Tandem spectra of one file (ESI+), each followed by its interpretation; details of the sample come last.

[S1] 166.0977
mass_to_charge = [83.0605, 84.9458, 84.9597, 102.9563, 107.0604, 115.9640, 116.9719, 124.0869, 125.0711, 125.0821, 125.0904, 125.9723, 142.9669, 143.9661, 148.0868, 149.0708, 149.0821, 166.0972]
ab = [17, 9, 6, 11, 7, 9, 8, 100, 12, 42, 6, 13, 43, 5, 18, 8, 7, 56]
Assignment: C8H12N3O+; most likely C8H11N3O as [M+H]+. No structure assigned. tR 9.0 min.
Assigned peaks: 83.0605 = C4H7N2+ (C4H5NO lost); 107.0604 = C6H7N2+ (C2H5NO lost); 124.0869 = C6H10N3+ (C2H2O lost); 125.0711 = C6H9N2O+ (C2H3N lost); 148.0868 = C8H10N3+ (H2O lost); 149.0708 = C8H9N2O+ (NH3 lost); 166.0972 = precursor

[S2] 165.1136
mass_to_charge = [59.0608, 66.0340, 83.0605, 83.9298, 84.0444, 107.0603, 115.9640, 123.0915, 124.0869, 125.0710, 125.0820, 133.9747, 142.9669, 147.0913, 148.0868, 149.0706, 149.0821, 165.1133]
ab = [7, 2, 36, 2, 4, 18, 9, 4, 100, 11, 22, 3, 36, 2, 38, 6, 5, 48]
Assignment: Ion formula C8H13N4+; adduct and structure open. tR 9.1 min.
Assigned peaks: 59.0608 = C2H7N2+; 83.0605 = C4H7N2+ (C4H6N2 lost); 107.0603 = C6H7N2+ (C2H6N2 lost); 123.0915 = C7H11N2+ (CH2N2 lost); 124.0869 = C6H10N3+ (C2H3N lost); 125.0820 = C5H9N4+ (C3H4 lost); 148.0868 = C8H10N3+ (NH3 lost); 149.0821 = C7H9N4+ (CH4 lost); 165.1133 = precursor

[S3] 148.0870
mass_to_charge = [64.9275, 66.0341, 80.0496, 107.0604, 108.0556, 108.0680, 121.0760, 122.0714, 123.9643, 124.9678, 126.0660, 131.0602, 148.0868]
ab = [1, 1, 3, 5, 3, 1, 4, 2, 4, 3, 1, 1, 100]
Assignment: Ion formula C8H10N3+; adduct and structure open. tR 9.1 min.
Assigned peaks: 66.0341 = C4H4N+ (C4H6N2 lost); 80.0496 = C5H6N+ (C3H4N2 lost); 107.0604 = C6H7N2+ (C2H3N lost); 108.0556 = C5H6N3+ (C3H4 lost); 108.0680 = C6H8N2+•; 121.0760 = C7H9N2+ (HCN lost); 122.0714 = C6H8N3+ (C2H2 lost); 131.0602 = C8H7N2+ (NH3 lost); 148.0868 = precursor

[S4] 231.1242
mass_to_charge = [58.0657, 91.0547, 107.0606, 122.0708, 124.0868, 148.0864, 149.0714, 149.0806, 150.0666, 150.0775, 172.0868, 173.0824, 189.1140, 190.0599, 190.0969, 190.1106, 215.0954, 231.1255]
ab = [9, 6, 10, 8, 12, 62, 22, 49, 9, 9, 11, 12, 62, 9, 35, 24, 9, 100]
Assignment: Ion formula C12H15N4O+; adduct and structure open. tR 9.3 min.
Assigned peaks: 58.0657 = C3H8N+; 91.0547 = C7H7+; 107.0606 = C6H7N2+; 122.0708 = C6H8N3+; 124.0868 = C6H10N3+; 148.0864 = C8H10N3+ (C4H5NO lost); 149.0714 = C8H9N2O+ (C4H6N2 lost); 150.0666 = C7H8N3O+ (C5H7N lost); 172.0868 = C10H10N3+ (C2H5NO lost); 173.0824 = C9H9N4+ (C3H6O lost); 189.1140 = C10H13N4+ (C2H2O lost); 190.0969 = C10H12N3O+ (C2H3N lost); 190.1106 = C11H14N2O+•; 231.1255 = precursor

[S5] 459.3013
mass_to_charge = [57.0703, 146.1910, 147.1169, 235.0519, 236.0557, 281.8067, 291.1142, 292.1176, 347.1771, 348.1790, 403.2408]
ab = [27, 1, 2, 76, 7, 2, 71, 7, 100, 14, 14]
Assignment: C28H44O3P+; most likely C28H43O3P as [M+H]+. No structure assigned. Class: Benzene and substituted derivatives. tR 9.4 min.
Assigned peaks: 57.0703 = C4H9+; 235.0519 = C12H12O3P+; 291.1142 = C16H20O3P+; 347.1771 = C20H28O3P+; 403.2408 = C24H36O3P+ (C4H8 lost)
Chance of each structure for C28H43O3P [M+H]+: bis(2,4-ditert-butylphenyl) hydrogen phosphite, CC(C)(C)c1ccc(OP(O)Oc2ccc(C(C)(C)C)cc2C(C)(C)C)c(C(C)(C)C)c1: 0.49; bis(3,5-ditert-butylphenyl) hydrogen phosphite, CC(C)(C)c1cc(OP(O)Oc2cc(C(C)(C)C)cc(C(C)(C)C)c2)cc(C(C)(C)C)c1: 0.03; bis(3,4-ditert-butylphenyl) hydrogen phosphite, CC(C)(C)c1ccc(OP(O)Oc2ccc(C(C)(C)C)c(C(C)(C)C)c2)cc1C(C)(C)C: 0.03; not listed: 0.45

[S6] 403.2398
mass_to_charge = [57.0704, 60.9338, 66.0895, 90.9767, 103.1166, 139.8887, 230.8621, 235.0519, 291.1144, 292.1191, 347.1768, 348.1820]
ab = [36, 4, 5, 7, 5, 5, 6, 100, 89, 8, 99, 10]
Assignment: C24H36O3P+; most likely C24H35O3P as [M+H]+. No structure assigned. Class: Benzene and substituted derivatives. tR 9.5 min.
Assigned peaks: 57.0704 = C4H9+; 235.0519 = C12H12O3P+; 291.1144 = C16H20O3P+; 347.1768 = C20H28O3P+ (C4H8 lost)
Chance of each structure for C24H35O3P [M+H]+: CC(C)(C)c1ccc(OP(O)Oc2ccc(C(C)(C)C)cc2C(C)(C)C)cc1: 0.12; CC(C)(C)c1ccc(OP(O)Oc2ccccc2C(C)(C)C)c(C(C)(C)C)c1: 0.09; CCCCOP(Oc1ccc(C(C)(C)C)cc1)Oc1ccc(C(C)(C)C)cc1 (in silico): 0.04; not listed: 0.75

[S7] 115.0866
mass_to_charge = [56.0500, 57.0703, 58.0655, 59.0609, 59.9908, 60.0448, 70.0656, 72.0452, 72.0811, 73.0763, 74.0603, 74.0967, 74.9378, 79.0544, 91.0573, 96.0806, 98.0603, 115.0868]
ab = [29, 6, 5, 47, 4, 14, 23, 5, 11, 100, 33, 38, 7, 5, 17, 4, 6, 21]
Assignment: Ion formula C5H11N2O+; adduct and structure open. tR 9.5 min.
Assigned peaks: 56.0500 = C3H6N+ (C2H5NO lost); 57.0703 = C4H9+ (CH2N2O lost); 58.0655 = C3H8N+ (C2H3NO lost); 59.0609 = C2H7N2+ (C3H4O lost); 60.0448 = C2H6NO+ (C3H5N lost); 70.0656 = C4H8N+ (CH3NO lost); 72.0452 = C3H6NO+ (C2H5N lost); 72.0811 = C4H10N+ (HNCO lost); 73.0763 = C3H9N2+ (C2H2O lost); 74.0603 = C3H8NO+ (C2H3N lost); 98.0603 = C5H8NO+ (NH3 lost); 115.0868 = precursor

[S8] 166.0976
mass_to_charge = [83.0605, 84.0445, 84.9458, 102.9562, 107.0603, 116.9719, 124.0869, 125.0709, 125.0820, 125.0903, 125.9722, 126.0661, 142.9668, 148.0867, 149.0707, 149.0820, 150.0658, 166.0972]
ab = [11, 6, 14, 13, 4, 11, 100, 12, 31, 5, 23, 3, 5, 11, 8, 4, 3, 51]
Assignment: C8H12N3O+; most likely C8H11N3O as [M+H]+. No structure assigned. tR 9.5 min.
Assigned peaks: 83.0605 = C4H7N2+ (C4H5NO lost); 84.0445 = C4H6NO+ (C4H6N2 lost); 107.0603 = C6H7N2+ (C2H5NO lost); 124.0869 = C6H10N3+ (C2H2O lost); 125.0709 = C6H9N2O+ (C2H3N lost); 148.0867 = C8H10N3+ (H2O lost); 149.0707 = C8H9N2O+ (NH3 lost); 166.0972 = precursor
Chance of each structure for C8H11N3O [M+H]+: N-(4,6-dimethylpyrimidin-2-yl)acetamide, CC(=O)Nc1nc(C)cc(C)n1: 0.08; N-(2,6-dimethylpyrimidin-4-yl)acetamide, CC(=O)Nc1cc(C)nc(C)n1 (in silico): 0.04; 1-(4,6-dimethyl-1,3,5-triazin-2-yl)propan-2-one, CC(=O)Cc1nc(C)nc(C)n1: 0.04; not listed: 0.84

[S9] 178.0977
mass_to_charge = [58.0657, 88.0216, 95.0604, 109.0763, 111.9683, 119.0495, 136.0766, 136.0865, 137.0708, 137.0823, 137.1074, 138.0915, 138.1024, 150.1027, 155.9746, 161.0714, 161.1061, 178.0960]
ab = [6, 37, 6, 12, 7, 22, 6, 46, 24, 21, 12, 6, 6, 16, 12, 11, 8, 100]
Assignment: Ion formula C9H12N3O+; adduct and structure open. tR 9.6 min.
Assigned peaks: 58.0657 = C3H8N+; 95.0604 = C5H7N2+ (C4H5NO lost); 109.0763 = C6H9N2+ (C3H3NO lost); 119.0495 = C8H7O+ (CH5N3 lost); 136.0766 = C8H10NO+ (CH2N2 lost); 136.0865 = C7H10N3+ (C2H2O lost); 137.0708 = C7H9N2O+ (C2H3N lost); 138.0915 = C8H12NO+ (CN2 lost); 150.1027 = C8H12N3+ (CO lost); 161.0714 = C9H9N2O+ (NH3 lost); 178.0960 = precursor

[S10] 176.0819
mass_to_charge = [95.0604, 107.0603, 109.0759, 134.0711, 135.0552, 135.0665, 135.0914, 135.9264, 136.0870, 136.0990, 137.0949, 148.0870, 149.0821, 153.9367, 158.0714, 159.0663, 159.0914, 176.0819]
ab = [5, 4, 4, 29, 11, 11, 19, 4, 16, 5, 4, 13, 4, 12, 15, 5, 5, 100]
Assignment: Ion formula C9H10N3O+; adduct and structure open. tR 9.7 min.
Assigned peaks: 95.0604 = C5H7N2+ (C4H3NO lost); 107.0603 = C6H7N2+ (C3H3NO lost); 109.0759 = C6H9N2+ (C3HNO lost); 134.0711 = C7H8N3+ (C2H2O lost); 135.0552 = C7H7N2O+ (C2H3N lost); 148.0870 = C8H10N3+ (CO lost); 158.0714 = C9H8N3+ (H2O lost); 176.0819 = precursor

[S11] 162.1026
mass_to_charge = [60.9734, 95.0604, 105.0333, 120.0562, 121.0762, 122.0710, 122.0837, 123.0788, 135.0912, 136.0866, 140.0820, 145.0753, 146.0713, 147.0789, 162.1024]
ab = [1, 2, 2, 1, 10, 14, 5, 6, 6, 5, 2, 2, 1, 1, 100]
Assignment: Ion formula C9H12N3+; adduct and structure open. tR 10.1 min.
Assigned peaks: 95.0604 = C5H7N2+ (C4H5N lost); 120.0562 = C6H6N3+ (C3H6 lost); 121.0762 = C7H9N2+ (C2H3N lost); 122.0710 = C6H8N3+ (C3H4 lost); 122.0837 = C7H10N2+•; 123.0788 = C6H9N3+•; 135.0912 = C8H11N2+ (HCN lost); 136.0866 = C7H10N3+ (C2H2 lost); 145.0753 = C9H9N2+ (NH3 lost); 146.0713 = C8H8N3+ (CH4 lost); 162.1024 = precursor

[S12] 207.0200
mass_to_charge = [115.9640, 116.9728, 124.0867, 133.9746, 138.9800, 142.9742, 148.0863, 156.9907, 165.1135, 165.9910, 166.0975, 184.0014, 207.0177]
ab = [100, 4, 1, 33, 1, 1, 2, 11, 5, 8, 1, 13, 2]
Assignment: Unassigned. tR 10.1 min.

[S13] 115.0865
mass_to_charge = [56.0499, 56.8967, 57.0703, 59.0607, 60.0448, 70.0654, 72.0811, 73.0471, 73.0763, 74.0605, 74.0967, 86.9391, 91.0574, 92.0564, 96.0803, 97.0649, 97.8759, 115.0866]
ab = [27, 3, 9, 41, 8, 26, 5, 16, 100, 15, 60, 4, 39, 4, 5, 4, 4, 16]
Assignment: C5H11N2O+; most likely C5H10N2O as [M+H]+. No structure assigned. tR 10.1 min.
Assigned peaks: 56.0499 = C3H6N+ (C2H5NO lost); 57.0703 = C4H9+ (CH2N2O lost); 59.0607 = C2H7N2+ (C3H4O lost); 60.0448 = C2H6NO+ (C3H5N lost); 70.0654 = C4H8N+ (CH3NO lost); 72.0811 = C4H10N+ (HNCO lost); 73.0763 = C3H9N2+ (C2H2O lost); 74.0605 = C3H8NO+ (C2H3N lost); 115.0866 = precursor
Chance of each structure for C5H10N2O [M+H]+: N-ethanimidoyl-N-methylacetamide, CC(=N)N(C)C(C)=O: 0.07; N-(1-aminopropylidene)acetamide, CCC(N)=NC(C)=O: 0.05; not listed: 0.88

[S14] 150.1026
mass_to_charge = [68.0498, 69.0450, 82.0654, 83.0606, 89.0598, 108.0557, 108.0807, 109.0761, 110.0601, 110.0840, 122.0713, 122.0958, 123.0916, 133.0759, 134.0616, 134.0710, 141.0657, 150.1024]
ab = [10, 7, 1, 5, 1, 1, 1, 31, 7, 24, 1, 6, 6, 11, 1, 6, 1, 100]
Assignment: Ion formula C8H12N3+; adduct and structure open. tR 10.2 min.
Assigned peaks: 68.0498 = C4H6N+ (C4H6N2 lost); 69.0450 = C3H5N2+ (C5H7N lost); 82.0654 = C5H8N+ (C3H4N2 lost); 83.0606 = C4H7N2+ (C4H5N lost); 108.0557 = C5H6N3+ (C3H6 lost); 108.0807 = C7H10N+ (CH2N2 lost); 109.0761 = C6H9N2+ (C2H3N lost); 123.0916 = C7H11N2+ (HCN lost); 133.0759 = C8H9N2+ (NH3 lost); 134.0710 = C7H8N3+ (CH4 lost); 150.1024 = precursor

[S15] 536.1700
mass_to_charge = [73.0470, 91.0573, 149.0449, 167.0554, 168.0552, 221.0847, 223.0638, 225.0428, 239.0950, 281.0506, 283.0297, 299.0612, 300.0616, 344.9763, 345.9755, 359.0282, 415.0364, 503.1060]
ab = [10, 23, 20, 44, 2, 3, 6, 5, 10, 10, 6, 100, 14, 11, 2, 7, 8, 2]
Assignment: Unassigned. tR 10.2 min.

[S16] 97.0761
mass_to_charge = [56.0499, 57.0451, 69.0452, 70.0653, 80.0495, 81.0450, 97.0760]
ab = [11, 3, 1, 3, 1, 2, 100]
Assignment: Ion formula C5H9N2+; adduct and structure open. tR 10.2 min.
Assigned peaks: 56.0499 = C3H6N+ (C2H3N lost); 57.0451 = C2H5N2+ (C3H4 lost); 69.0452 = C3H5N2+ (C2H4 lost); 70.0653 = C4H8N+ (HCN lost); 80.0495 = C5H6N+ (NH3 lost); 81.0450 = C4H5N2+ (CH4 lost); 97.0760 = precursor

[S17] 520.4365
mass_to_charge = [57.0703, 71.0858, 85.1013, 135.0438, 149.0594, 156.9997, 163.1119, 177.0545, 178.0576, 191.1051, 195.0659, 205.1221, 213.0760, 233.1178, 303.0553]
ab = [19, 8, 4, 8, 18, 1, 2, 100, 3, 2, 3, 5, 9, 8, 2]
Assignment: C32H58NO4+; most likely C32H54O4 as [M+NH4]+. No structure assigned. tR 10.2 min.
Assigned peaks: 57.0703 = C4H9+; 71.0858 = C5H11+; 135.0438 = C8H7O2+; 149.0594 = C9H9O2+; 177.0545 = C10H9O3+; 205.1221 = C13H17O2+; 233.1178 = C14H17O3+

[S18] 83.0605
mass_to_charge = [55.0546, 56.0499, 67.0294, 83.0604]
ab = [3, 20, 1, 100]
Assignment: C4H7N2+; most likely C4H6N2 as [M+H]+. No structure assigned. tR 10.3 min.
Assigned peaks: 56.0499 = C3H6N+ (HCN lost); 67.0294 = C3H3N2+ (CH4 lost); 83.0604 = precursor
Chance of each structure for C4H6N2 [M+H]+: 1-Methylimidazole, Cn1ccnc1: 0.35; 4-methylimidazole, Cc1cnc[nH]1: 0.14; Fomepizole, Cc1cn[nH]c1: 0.06; 2-Methylimidazole, Cc1ncc[nH]1: 0.06; not listed: 0.39

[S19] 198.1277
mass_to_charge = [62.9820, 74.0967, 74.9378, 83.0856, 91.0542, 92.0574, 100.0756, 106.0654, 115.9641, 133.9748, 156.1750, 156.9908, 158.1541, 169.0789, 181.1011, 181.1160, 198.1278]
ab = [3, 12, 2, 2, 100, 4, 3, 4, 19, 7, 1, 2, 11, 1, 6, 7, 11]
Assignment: Ion formula C14H16N+; adduct and structure open. Class: Benzene and substituted derivatives. tR 10.4 min.
Assigned peaks: 91.0542 = C7H7+; 181.1011 = C14H13+ (NH3 lost); 198.1278 = precursor

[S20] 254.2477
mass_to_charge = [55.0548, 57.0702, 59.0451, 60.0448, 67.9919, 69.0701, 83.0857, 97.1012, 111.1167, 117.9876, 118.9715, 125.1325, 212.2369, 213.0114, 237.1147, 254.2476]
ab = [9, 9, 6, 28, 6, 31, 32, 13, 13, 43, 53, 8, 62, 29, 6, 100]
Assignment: Ion formula C16H32NO+; adduct and structure open. tR 10.5 min.
Assigned peaks: 55.0548 = C4H7+; 57.0702 = C4H9+; 60.0448 = C2H6NO+; 69.0701 = C5H9+; 83.0857 = C6H11+; 97.1012 = C7H13+; 111.1167 = C8H15+; 125.1325 = C9H17+; 212.2369 = C14H30N+ (C2H2O lost); 254.2476 = precursor
Chance of each structure: N-(3-hydroxytetradecan-2-yl)acetamide, CCCCCCCCCCCC(O)C(C)NC(C)=O as [M+H-H2O]+: 0.24; N-[(Z)-tetradec-9-enyl]acetamide, CCCCC=CCCCCCCCCNC(C)=O as [M+H]+: 0.15; not listed: 0.61

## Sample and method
Source given for the study: food fermentation metagenome
Mass spectrometer: Q Exactive
Preparation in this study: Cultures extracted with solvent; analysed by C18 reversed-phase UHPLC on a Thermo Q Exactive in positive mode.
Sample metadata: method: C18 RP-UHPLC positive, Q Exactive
Data set: cheese cultures - Jan 2018
